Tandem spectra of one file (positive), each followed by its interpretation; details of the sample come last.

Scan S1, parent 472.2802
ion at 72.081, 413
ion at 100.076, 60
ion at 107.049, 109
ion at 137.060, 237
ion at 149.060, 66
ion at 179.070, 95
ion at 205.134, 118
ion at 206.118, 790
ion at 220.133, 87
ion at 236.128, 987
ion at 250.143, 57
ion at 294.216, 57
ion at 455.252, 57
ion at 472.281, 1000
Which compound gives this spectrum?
C26H38N3O5+; most likely C26H37N3O5 as [M+H]+. No structure assigned. Likely class: Phenols. (p = 0.94). RT = 171 s.
Candidates for C26H37N3O5 [M+H]+, with the chance of each: COc1cc(CCC(=O)NCCCN(CCCCN)C(=O)CCc2ccc(O)cc2)ccc1O (in silico): 12% | COc1cc(CCC(=O)N(CCCCN)CCCNC(=O)CCc2ccc(O)cc2)ccc1O (in silico): 5% | not listed: 83%
Peak formulas, by exact mass: 472.281 = C26H38N3O5+ precursor | 250.143 = C14H20NO3+ | 236.128 = C13H18NO3+ | 220.133 = C13H18NO2+ | 206.118 = C12H16NO2+ | 205.134 = C12H17N2O+ | 179.070 = C10H11O3+ | 149.060 = C9H9O2+ | 137.060 = C8H9O2+ | 107.049 = C7H7O+ | 100.076 = C5H10NO+ | 72.081 = C4H10N+

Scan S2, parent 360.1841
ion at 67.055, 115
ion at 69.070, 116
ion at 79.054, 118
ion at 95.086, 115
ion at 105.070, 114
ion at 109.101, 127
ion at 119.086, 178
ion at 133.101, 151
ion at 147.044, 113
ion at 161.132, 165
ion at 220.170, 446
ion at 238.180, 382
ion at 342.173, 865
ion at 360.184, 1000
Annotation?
The ion is C17H30NO5S+. (p = 0.97). RT = 209 s.
Peak formulas, by exact mass: 360.184 = C17H30NO5S+ precursor | 342.173 = C17H28NO4S+ (H2O lost) | 238.180 = C14H24NO2+ | 220.170 = C14H22NO+ | 161.132 = C12H17+ | 147.044 = C9H7O2+ | 133.101 = C10H13+ | 119.086 = C9H11+ | 109.101 = C8H13+ | 105.070 = C8H9+ | 95.086 = C7H11+ | 79.054 = C6H7+ | 69.070 = C5H9+ | 67.055 = C5H7+

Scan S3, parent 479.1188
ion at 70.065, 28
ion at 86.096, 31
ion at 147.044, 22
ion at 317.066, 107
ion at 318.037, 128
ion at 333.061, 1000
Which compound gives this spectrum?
The ion is C22H23O12+. Likely class: Flavonoids. (p = 1.00). RT = 213 s.
Peak formulas, by exact mass: 333.061 = C16H13O8+ | 318.037 = C15H10O8+• | 317.066 = C16H13O7+

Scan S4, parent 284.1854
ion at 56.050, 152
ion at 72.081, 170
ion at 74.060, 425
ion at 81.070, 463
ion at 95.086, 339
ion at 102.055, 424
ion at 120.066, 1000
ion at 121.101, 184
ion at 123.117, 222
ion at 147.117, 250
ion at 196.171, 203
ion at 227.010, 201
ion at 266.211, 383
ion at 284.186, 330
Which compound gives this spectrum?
The ion is C15H26NO4+. Likely class: Carboxylic acids and derivatives. (p = 1.00). RT = 199 s.
Peak formulas, by exact mass: 284.186 = C15H26NO4+ precursor | 147.117 = C11H15+ | 123.117 = C9H15+ | 120.066 = C4H10NO3+ | 102.055 = C4H8NO2+ | 95.086 = C7H11+ | 81.070 = C6H9+ | 74.060 = C3H8NO+ | 72.081 = C4H10N+ | 56.050 = C3H6N+

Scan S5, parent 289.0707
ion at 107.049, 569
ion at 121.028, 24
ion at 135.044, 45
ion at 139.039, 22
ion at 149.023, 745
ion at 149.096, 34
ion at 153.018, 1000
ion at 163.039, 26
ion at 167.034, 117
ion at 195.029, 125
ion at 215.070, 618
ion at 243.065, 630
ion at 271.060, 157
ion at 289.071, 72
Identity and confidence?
Dihydrokaempferol, C15H12O6, [M+H]+, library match (level 2). SMILES O=C1c2c(O)cc(O)cc2OC(c2ccc(O)cc2)C1O. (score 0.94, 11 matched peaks). RT = 204 s.
Peak formulas, by exact mass: 289.071 = C15H13O6+ precursor | 271.060 = C15H11O5+ (H2O lost) | 243.065 = C14H11O4+ (CH2O2 lost) | 215.070 = C13H11O3+ (C2H2O3 lost) | 195.029 = C9H7O5+ from *C1Oc2cc(O)cc(O)c2C(=O)C1O | 167.034 = C8H7O4+ | 153.018 = C7H5O4+ | 149.023 = C8H5O3+ | 135.044 = C8H7O2+ | 121.028 = C7H5O2+ | 107.049 = C7H7O+

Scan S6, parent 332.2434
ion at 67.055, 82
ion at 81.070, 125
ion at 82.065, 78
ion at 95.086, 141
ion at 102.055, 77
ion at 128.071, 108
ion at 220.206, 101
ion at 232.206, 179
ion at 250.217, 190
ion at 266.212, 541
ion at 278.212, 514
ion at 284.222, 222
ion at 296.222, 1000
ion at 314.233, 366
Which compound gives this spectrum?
C17H34NO5+; most likely C17H33NO5 as [M+H]+. No structure assigned. (p = 0.82). RT = 200 s.
Peak formulas, by exact mass: 314.233 = C17H32NO4+ (H2O lost) | 296.222 = C17H30NO3+ (2 H2O lost) | 284.222 = C16H30NO3+ (CH4O2 lost) | 278.212 = C17H28NO2+ (3 H2O lost) | 266.212 = C16H28NO2+ (CH6O3 lost) | 250.217 = C16H28NO+ (CH6O4 lost) | 232.206 = C16H26N+ | 220.206 = C15H26N+ | 128.071 = C6H10NO2+ | 102.055 = C4H8NO2+ | 95.086 = C7H11+ | 82.065 = C5H8N+ | 81.070 = C6H9+ | 67.055 = C5H7+

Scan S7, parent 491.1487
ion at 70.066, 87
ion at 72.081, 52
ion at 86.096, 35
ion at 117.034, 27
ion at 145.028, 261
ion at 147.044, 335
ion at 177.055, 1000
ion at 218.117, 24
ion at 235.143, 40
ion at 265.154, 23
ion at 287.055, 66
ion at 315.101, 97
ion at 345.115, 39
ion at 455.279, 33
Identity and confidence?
C23H27N2O8S+; most likely C23H26N2O8S as [M+H]+. No structure assigned. (p = 0.97). RT = 205 s.
Candidates for C23H26N2O8S [M+H]+, with the chance of each: COc1cc(C=CC(=O)NCCCCNC(=O)C=Cc2ccc(OS(=O)(=O)O)cc2)ccc1O (in silico): 17% | COc1cc(C=CC(=O)N(CCCCN)C(=O)C=Cc2ccc(OS(=O)(=O)O)cc2)ccc1O (in silico): 3% | not listed: 80%
Peak formulas, by exact mass: 177.055 = C10H9O3+ | 147.044 = C9H7O2+ | 145.028 = C9H5O2+ | 72.081 = C4H10N+ | 70.066 = C4H8N+

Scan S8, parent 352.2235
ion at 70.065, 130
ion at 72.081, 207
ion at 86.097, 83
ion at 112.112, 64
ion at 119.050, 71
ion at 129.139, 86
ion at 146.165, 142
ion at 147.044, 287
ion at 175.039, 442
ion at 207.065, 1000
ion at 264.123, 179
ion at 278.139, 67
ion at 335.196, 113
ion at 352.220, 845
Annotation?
No confident match or formula. RT = 194 s

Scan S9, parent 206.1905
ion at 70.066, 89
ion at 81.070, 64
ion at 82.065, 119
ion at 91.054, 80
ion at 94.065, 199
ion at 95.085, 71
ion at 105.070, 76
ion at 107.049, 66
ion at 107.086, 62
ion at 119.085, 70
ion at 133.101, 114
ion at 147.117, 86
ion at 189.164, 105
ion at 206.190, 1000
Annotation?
The ion is C14H24N+. (p = 0.97). RT = 189 s.
Peak formulas, by exact mass: 206.190 = C14H24N+ precursor | 189.164 = C14H21+ (NH3 lost) | 147.117 = C11H15+ (C3H9N lost) | 133.101 = C10H13+ (C4H11N lost) | 119.085 = C9H11+ (C5H13N lost) | 107.086 = C8H11+ (C6H13N lost) | 105.070 = C8H9+ | 95.085 = C7H11+ | 94.065 = C6H8N+ | 91.054 = C7H7+ | 82.065 = C5H8N+ | 81.070 = C6H9+ | 70.066 = C4H8N+

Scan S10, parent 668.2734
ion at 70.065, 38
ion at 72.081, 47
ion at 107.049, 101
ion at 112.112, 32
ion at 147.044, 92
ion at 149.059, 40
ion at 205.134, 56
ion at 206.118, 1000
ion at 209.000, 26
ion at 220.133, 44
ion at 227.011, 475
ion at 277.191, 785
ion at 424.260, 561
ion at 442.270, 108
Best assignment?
No confident match or formula. RT = 197 s

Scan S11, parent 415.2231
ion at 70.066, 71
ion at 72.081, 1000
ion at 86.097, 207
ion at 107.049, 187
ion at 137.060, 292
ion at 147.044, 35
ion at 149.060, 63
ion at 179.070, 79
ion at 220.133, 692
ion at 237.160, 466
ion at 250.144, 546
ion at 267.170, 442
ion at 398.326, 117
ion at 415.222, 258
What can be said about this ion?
C23H31N2O5+; most likely C23H30N2O5 as [M+H]+. No structure assigned. Likely class: Phenols. (p = 0.99). RT = 202 s.
Candidates for C23H30N2O5 [M+H]+, with the chance of each: COc1cc(CCC(=O)NCCCCNC(=O)CCc2ccc(O)cc2)ccc1O (in silico): 21% | not listed: 79%
Peak formulas, by exact mass: 415.222 = C23H31N2O5+ precursor | 267.170 = C14H23N2O3+ | 250.144 = C14H20NO3+ | 237.160 = C13H21N2O2+ | 220.133 = C13H18NO2+ | 179.070 = C10H11O3+ | 149.060 = C9H9O2+ | 137.060 = C8H9O2+ | 107.049 = C7H7O+ | 86.097 = C5H12N+ | 72.081 = C4H10N+ | 70.066 = C4H8N+

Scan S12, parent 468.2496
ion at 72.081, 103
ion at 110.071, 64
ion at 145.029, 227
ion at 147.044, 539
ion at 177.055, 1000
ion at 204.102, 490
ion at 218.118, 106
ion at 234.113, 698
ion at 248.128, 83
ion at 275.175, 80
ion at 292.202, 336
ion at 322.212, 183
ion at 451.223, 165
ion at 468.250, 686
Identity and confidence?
The ion is C26H34N3O5+. (p = 1.00). RT = 194 s.
Peak formulas, by exact mass: 468.250 = C26H34N3O5+ precursor | 451.223 = C26H31N2O5+ (NH3 lost) | 322.212 = C17H28N3O3+ | 292.202 = C16H26N3O2+ | 275.175 = C16H23N2O2+ | 248.128 = C14H18NO3+ | 234.113 = C13H16NO3+ | 218.118 = C13H16NO2+ | 204.102 = C12H14NO2+ | 177.055 = C10H9O3+ | 147.044 = C9H7O2+ | 145.029 = C9H5O2+ | 110.071 = C5H8N3+ | 72.081 = C4H10N+

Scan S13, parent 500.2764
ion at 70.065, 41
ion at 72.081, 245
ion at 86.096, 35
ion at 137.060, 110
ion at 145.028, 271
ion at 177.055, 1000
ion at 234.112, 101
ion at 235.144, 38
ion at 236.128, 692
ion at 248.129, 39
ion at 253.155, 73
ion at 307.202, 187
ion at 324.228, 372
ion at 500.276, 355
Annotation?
C27H38N3O6+; most likely C27H37N3O6 as [M+H]+. No structure assigned. (p = 0.97). RT = 177 s.
Candidates for C27H37N3O6 [M+H]+, with the chance of each: COc1cc(C=CC(=O)NCCCCNCCCNC(=O)CCc2ccc(O)c(OC)c2)ccc1O (in silico): 9% | COc1cc(C=CC(=O)N(CCCCN)CCCNC(=O)CCc2ccc(O)c(OC)c2)ccc1O (in silico): 5% | not listed: 86%
Peak formulas, by exact mass: 500.276 = C27H38N3O6+ precursor | 324.228 = C17H30N3O3+ | 307.202 = C17H27N2O3+ | 253.155 = C13H21N2O3+ | 236.128 = C13H18NO3+ | 234.112 = C13H16NO3+ | 177.055 = C10H9O3+ | 145.028 = C9H5O2+ | 137.060 = C8H9O2+ | 72.081 = C4H10N+ | 70.065 = C4H8N+

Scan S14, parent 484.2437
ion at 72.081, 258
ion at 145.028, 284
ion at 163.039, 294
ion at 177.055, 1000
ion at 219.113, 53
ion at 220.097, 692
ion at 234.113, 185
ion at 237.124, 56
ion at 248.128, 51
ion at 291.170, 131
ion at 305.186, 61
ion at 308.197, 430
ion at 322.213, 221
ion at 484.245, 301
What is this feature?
C26H33N3O6, [M+H]+: Caffeoyl,feruloyl-spermidine or an isomer (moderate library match). COc1cc(C=CC(=O)NCCCCNCCCNC(=O)C=Cc2ccc(O)c(O)c2)ccc1O. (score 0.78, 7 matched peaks). RT = 172 s.
Peak formulas, by exact mass: 484.245 = C26H34N3O6+ precursor | 322.213 = C17H28N3O3+ | 308.197 = C16H26N3O3+ | 291.170 = C16H23N2O3+ | 248.128 = C14H18NO3+ | 220.097 = C12H14NO3+ | 177.055 = C10H9O3+ | 163.039 = C9H7O3+

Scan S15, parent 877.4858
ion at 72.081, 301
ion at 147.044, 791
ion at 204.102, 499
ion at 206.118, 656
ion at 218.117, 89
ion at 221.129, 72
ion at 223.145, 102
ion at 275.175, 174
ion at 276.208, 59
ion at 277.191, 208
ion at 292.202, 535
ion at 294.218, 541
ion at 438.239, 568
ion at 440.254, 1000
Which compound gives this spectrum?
Unassigned. RT = 172 s

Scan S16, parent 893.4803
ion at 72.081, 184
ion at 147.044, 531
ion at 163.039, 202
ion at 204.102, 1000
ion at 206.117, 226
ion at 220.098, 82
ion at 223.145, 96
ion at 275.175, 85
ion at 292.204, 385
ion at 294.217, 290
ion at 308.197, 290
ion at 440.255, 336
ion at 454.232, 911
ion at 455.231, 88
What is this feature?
Not annotated. RT = 172 s

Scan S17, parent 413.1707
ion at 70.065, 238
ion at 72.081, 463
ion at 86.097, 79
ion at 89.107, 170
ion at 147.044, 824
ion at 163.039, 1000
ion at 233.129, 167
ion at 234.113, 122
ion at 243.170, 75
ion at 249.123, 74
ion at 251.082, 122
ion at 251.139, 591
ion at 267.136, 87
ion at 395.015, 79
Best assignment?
C22H25N2O6+; most likely C22H24N2O6 as [M+H]+. No structure assigned. Likely class: Cinnamic acids and derivatives. (p = 0.93). RT = 190 s.
Candidates for C22H24N2O6 [M+H]+, with the chance of each: NCCCCN(C(=O)C=Cc1ccc(O)c(O)c1)C(=O)C=Cc1ccc(O)c(O)c1: 10% | Dicaffeoylputrescine, O=C(C=Cc1ccc(O)c(O)c1)NCCCCNC(=O)C=Cc1ccc(O)c(O)c1: 5% | not listed: 85%
Peak formulas, by exact mass: 251.139 = C13H19N2O3+ | 251.082 = C15H11N2O2+ | 249.123 = C13H17N2O3+ | 234.113 = C13H16NO3+ | 233.129 = C13H17N2O2+ | 163.039 = C9H7O3+ | 147.044 = C9H7O2+ | 89.107 = C4H13N2+ | 86.097 = C5H12N+ | 72.081 = C4H10N+ | 70.065 = C4H8N+

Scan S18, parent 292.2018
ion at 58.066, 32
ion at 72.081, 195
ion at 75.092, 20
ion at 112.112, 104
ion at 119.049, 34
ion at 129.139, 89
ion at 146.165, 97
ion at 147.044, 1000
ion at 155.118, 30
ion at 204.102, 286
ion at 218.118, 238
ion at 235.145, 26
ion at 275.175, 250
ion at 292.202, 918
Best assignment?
The ion is C16H26N3O2+. (p = 0.97). RT = 187 s.
Peak formulas, by exact mass: 292.202 = C16H26N3O2+ precursor | 275.175 = C16H23N2O2+ (NH3 lost) | 218.118 = C13H16NO2+ (C3H10N2 lost) | 204.102 = C12H14NO2+ (C4H12N2 lost) | 147.044 = C9H7O2+ | 146.165 = C7H20N3+ | 129.139 = C7H17N2+ | 112.112 = C7H14N+ | 72.081 = C4H10N+

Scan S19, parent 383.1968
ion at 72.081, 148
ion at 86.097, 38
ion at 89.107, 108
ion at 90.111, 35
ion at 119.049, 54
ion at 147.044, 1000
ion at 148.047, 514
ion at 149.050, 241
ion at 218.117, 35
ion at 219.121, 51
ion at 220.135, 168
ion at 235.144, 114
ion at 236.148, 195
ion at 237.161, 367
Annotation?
C22H27N2O4+; most likely C22H26N2O4 as [M+H]+. No structure assigned. Likely class: Cinnamic acids and derivatives. (p = 0.91). RT = 203 s.
Candidates for C22H26N2O4 [M+H]+, with the chance of each: O=C(C=Cc1ccc(O)cc1)NCCCCNC(=O)CCc1ccc(O)cc1 (in silico): 14% | not listed: 86%
Peak formulas, by exact mass: 235.144 = C13H19N2O2+ | 147.044 = C9H7O2+ | 119.049 = C8H7O+ | 89.107 = C4H13N2+ | 72.081 = C4H10N+

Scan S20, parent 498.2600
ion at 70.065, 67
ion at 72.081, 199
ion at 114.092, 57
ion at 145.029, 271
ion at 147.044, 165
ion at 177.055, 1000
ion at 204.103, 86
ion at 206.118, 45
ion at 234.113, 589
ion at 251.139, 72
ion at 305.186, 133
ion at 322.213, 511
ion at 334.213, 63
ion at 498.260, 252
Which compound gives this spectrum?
Formula C27H35N3O6, ion [M+H]+. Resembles Di-feruloyl-spermidine (COc1cc(C=CC(=O)NCCCCNCCCNC(=O)C=Cc2ccc(O)c(OC)c2)ccc1O) but not peak for peak; possibly an isomer. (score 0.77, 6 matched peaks). RT = 179 s.
Peak formulas, by exact mass: 498.260 = C27H36N3O6+ precursor | 322.213 = C17H28N3O3+ | 305.186 = C17H25N2O3+ | 234.113 = C13H16NO3+ | 177.055 = C10H9O3+ | 145.029 = C9H5O2+

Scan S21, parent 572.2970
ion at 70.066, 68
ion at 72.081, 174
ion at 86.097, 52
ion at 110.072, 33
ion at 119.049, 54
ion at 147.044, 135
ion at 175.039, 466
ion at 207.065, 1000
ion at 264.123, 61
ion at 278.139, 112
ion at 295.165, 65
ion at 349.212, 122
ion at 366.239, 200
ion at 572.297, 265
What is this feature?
C30H42N3O8+; most likely C30H41N3O8 as [M+H]+. No structure assigned. (p = 0.96). RT = 196 s.
Candidates for C30H41N3O8 [M+H]+, with the chance of each: COc1cc(C=CC(=O)NCCCNCCCCNC(=O)C=Cc2cc(OC)c(OC)c(OC)c2)cc(OC)c1O (in silico): 8% | COc1cc(C=CC(=O)NCCCCNCCCCNC(=O)C=Cc2cc(OC)c(O)c(OC)c2)cc(OC)c1O (in silico): 5% | not listed: 87%
Peak formulas, by exact mass: 572.297 = C30H42N3O8+ precursor | 366.239 = C19H32N3O4+ | 349.212 = C19H29N2O4+ | 295.165 = C15H23N2O4+ | 278.139 = C15H20NO4+ | 264.123 = C14H18NO4+ | 207.065 = C11H11O4+ | 175.039 = C10H7O3+ | 147.044 = C9H7O2+ | 119.049 = C8H7O+ | 86.097 = C5H12N+ | 72.081 = C4H10N+ | 70.066 = C4H8N+

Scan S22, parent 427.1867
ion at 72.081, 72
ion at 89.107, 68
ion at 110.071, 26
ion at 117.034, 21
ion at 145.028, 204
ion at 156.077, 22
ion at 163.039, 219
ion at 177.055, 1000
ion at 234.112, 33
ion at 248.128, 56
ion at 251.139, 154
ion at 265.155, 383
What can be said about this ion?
C23H27N2O6+; most likely C23H26N2O6 as [M+H]+. No structure assigned. (p = 1.00). RT = 212 s.
Candidates for C23H26N2O6 [M+H]+, with the chance of each: COc1cc(C=CC(=O)NCCCCNC(=O)C=Cc2ccc(O)c(O)c2)ccc1O (in silico): 20% | not listed: 80%
Peak formulas, by exact mass: 265.155 = C14H21N2O3+ | 251.139 = C13H19N2O3+ | 248.128 = C14H18NO3+ | 177.055 = C10H9O3+ | 163.039 = C9H7O3+ | 145.028 = C9H5O2+ | 89.107 = C4H13N2+ | 72.081 = C4H10N+

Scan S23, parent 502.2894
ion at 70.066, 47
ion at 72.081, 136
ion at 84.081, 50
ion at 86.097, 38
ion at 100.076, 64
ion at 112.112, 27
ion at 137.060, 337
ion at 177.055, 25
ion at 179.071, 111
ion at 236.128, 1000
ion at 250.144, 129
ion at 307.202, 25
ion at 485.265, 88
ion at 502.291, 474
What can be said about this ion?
C27H40N3O6+; most likely C27H39N3O6 as [M+H]+. No structure assigned. (p = 0.99). RT = 177 s.
Candidates for C27H39N3O6 [M+H]+, with the chance of each: COc1cc(CCC(=O)NCCCCNCCCNC(=O)CCc2ccc(O)c(OC)c2)ccc1O (in silico): 16% | COc1ccc(CCC(=O)NCCCCNCCCNC(=O)CCc2ccc(OC)c(O)c2)cc1O (in silico): 3% | not listed: 81%
Peak formulas, by exact mass: 502.291 = C27H40N3O6+ precursor | 485.265 = C27H37N2O6+ (NH3 lost) | 250.144 = C14H20NO3+ | 236.128 = C13H18NO3+ | 179.071 = C10H11O3+ | 137.060 = C8H9O2+ | 100.076 = C5H10NO+ | 84.081 = C5H10N+ | 72.081 = C4H10N+ | 70.066 = C4H8N+

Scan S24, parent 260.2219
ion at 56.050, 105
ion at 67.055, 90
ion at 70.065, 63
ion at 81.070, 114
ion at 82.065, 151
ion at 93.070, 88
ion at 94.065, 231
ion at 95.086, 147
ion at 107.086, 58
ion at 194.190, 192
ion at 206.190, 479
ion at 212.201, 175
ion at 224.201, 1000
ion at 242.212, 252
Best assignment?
The ion is C14H30NO3+. (p = 0.99). RT = 186 s.
Peak formulas, by exact mass: 242.212 = C14H28NO2+ (H2O lost) | 224.201 = C14H26NO+ (2 H2O lost) | 212.201 = C13H26NO+ (CH4O2 lost) | 206.190 = C14H24N+ (3 H2O lost) | 194.190 = C13H24N+ (CH6O3 lost) | 107.086 = C8H11+ | 95.086 = C7H11+ | 94.065 = C6H8N+ | 93.070 = C7H9+ | 82.065 = C5H8N+ | 81.070 = C6H9+ | 70.065 = C4H8N+ | 67.055 = C5H7+ | 56.050 = C3H6N+

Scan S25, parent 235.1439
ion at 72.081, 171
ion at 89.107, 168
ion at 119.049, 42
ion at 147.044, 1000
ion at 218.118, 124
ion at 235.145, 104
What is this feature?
The ion is C13H19N2O2+. Likely class: Cinnamic acids and derivatives. (p = 1.00). RT = 199 s.
Peak formulas, by exact mass: 235.145 = C13H19N2O2+ precursor | 218.118 = C13H16NO2+ (NH3 lost) | 147.044 = C9H7O2+ (C4H12N2 lost) | 119.049 = C8H7O+ | 89.107 = C4H13N2+ | 72.081 = C4H10N+

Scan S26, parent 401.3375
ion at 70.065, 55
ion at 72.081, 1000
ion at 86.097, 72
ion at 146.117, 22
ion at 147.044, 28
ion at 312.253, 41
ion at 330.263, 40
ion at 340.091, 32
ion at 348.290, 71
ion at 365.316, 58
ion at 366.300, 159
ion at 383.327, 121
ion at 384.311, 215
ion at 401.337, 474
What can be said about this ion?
C22H45N2O4+; most likely C22H44N2O4 as [M+H]+. No structure assigned. (p = 0.88). RT = 200 s.
Peak formulas, by exact mass: 401.337 = C22H45N2O4+ precursor | 384.311 = C22H42NO4+ (NH3 lost) | 383.327 = C22H43N2O3+ (H2O lost) | 366.300 = C22H40NO3+ (H2O + NH3 lost) | 365.316 = C22H41N2O2+ (2 H2O lost) | 348.290 = C22H38NO2+ (2 H2O + NH3 lost) | 330.263 = C18H36NO4+ (C4H9N lost) | 312.253 = C18H34NO3+ (C4H11NO lost) | 86.097 = C5H12N+ | 72.081 = C4H10N+ | 70.065 = C4H8N+

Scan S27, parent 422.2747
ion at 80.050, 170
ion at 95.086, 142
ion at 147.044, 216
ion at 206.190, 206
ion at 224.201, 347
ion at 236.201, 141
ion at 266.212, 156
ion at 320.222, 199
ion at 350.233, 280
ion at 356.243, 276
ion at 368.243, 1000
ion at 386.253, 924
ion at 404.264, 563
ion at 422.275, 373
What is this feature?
C20H40NO8+; most likely C20H39NO8 as [M+H]+. No structure assigned. (p = 0.85). RT = 184 s.
Peak formulas, by exact mass: 422.275 = C20H40NO8+ precursor | 404.264 = C20H38NO7+ (H2O lost) | 386.253 = C20H36NO6+ (2 H2O lost) | 368.243 = C20H34NO5+ (3 H2O lost) | 356.243 = C19H34NO5+ (CH6O3 lost) | 350.233 = C20H32NO4+ (H8O4 lost) | 320.222 = C19H30NO3+ | 224.201 = C14H26NO+ | 206.190 = C14H24N+ | 147.044 = C9H7O2+ | 95.086 = C7H11+ | 80.050 = C5H6N+

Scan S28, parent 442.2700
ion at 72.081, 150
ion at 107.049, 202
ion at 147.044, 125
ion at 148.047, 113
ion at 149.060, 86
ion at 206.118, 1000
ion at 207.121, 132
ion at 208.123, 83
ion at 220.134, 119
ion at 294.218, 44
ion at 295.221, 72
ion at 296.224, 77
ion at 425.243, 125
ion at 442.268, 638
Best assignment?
C25H36N3O4+; most likely C25H35N3O4 as [M+H]+. No structure assigned. Likely class: Phenols. (p = 0.83). RT = 170 s.
Candidates for C25H35N3O4 [M+H]+, with the chance of each: NCCCCN(CCCNC(=O)CCc1ccc(O)cc1)C(=O)CCc1ccc(O)cc1 (in silico): 11% | O=C(CCc1ccc(O)cc1)NCCCCNCCCNC(=O)CCc1ccc(O)cc1 (in silico): 5% | not listed: 84%
Peak formulas, by exact mass: 442.268 = C25H36N3O4+ precursor | 425.243 = C25H33N2O4+ (NH3 lost) | 294.218 = C16H28N3O2+ | 220.134 = C13H18NO2+ | 206.118 = C12H16NO2+ | 149.060 = C9H9O2+ | 147.044 = C9H7O2+ | 107.049 = C7H7O+ | 72.081 = C4H10N+

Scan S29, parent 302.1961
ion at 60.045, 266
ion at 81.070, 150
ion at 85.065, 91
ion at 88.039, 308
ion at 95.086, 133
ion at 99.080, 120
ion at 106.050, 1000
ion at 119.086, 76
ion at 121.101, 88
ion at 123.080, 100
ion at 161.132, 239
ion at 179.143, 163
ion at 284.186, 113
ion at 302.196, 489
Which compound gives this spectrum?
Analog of 3-hydroxyundecanoyl serine (CCCCCCCCC(O)CC(=O)NC(CO)C(=O)O); mass difference +12.0000, +C. (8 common, 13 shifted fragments) That gives C15H27NO5 ([M+H]+). The link is tentative. RT = 209 s.
Peak formulas, by exact mass: 302.196 = C15H28NO5+ precursor | 284.186 = C15H26NO4+ (H2O lost) | 179.143 = C12H19O+ | 161.132 = C12H17+ | 119.086 = C9H11+ | 106.050 = C3H8NO3+ | 95.086 = C7H11+ | 88.039 = C3H6NO2+ | 85.065 = C5H9O+ | 81.070 = C6H9+ | 60.045 = C2H6NO+

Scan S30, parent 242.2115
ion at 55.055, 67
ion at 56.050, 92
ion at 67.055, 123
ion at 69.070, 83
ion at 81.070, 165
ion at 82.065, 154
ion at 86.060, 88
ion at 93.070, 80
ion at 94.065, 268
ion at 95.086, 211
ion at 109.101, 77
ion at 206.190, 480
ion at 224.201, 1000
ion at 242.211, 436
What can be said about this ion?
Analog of 2-hydroxypentadecanal oxime (CCCCCCCCCCCCCC(O)C=NO); mass difference -16.0313, -CH4. (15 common, 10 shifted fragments) That gives C14H27NO2 ([M+H]+). Treat the relationship as a lead only. Possibly an in-source product of S24. RT = 188 s.
Peak formulas, by exact mass: 242.211 = C14H28NO2+ precursor | 224.201 = C14H26NO+ (H2O lost) | 206.190 = C14H24N+ (2 H2O lost) | 109.101 = C8H13+ | 95.086 = C7H11+ | 94.065 = C6H8N+ | 93.070 = C7H9+ | 86.060 = C4H8NO+ | 82.065 = C5H8N+ | 81.070 = C6H9+ | 69.070 = C5H9+ | 67.055 = C5H7+ | 56.050 = C3H6N+ | 55.055 = C4H7+

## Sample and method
Source given for the study: environmental samples
Instrument: Q Exactive
Method: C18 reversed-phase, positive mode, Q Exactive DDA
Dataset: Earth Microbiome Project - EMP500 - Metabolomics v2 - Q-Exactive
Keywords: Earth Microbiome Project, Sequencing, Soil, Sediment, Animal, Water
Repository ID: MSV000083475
